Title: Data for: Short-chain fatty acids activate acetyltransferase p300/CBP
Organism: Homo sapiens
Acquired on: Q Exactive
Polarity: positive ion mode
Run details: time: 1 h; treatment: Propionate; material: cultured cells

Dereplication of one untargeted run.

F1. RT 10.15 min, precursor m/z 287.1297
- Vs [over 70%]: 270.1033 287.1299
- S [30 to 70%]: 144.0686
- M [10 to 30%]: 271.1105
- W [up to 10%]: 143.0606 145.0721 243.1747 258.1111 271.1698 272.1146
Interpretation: Ion formula probably C18H15N4+.
Possible structures for C18H14N4 [M+H]+ (probability): Nc1ccc(-c2ccc(N)c3cccnc23)c2ncccc12 (in silico) (11%) | not listed (89%)
Annotated peaks: 144.0686 C9H8N2+• | 270.1033 C18H12N3+ loss of NH3 | 271.1105 C18H13N3+• | 287.1299 C18H15N4+ (precursor)

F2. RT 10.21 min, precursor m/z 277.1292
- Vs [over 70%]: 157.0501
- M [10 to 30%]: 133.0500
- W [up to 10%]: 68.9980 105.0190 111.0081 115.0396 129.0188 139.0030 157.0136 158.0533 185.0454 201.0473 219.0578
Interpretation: Putatively Triethyl citrate (C12H20O7, [M+H]+): CCOC(=O)CC(O)(CC(=O)OCC)C(=O)OCC No standard was run, so an isomer is possible. (Organic acids and derivatives / Carboxylic acids and derivatives).
Annotated peaks: 68.9980 C3HO2+ | 105.0190 C3H5O4+ | 115.0396 C5H7O3+

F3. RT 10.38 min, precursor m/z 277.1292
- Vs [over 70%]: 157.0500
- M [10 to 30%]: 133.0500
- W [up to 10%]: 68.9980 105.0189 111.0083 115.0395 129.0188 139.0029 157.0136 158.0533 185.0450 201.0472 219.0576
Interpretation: C12H20O7, seen as [M+H]+. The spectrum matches Triethyl citrate, CCOC(=O)CC(O)(CC(=O)OCC)C(=O)OCC (MSI level 2). Regioisomers cannot be ruled out by MS2. Class: Carboxylic acids and derivatives.
Annotated peaks: 68.9980 C3HO2+ | 105.0189 C3H5O4+ | 115.0395 C5H7O3+
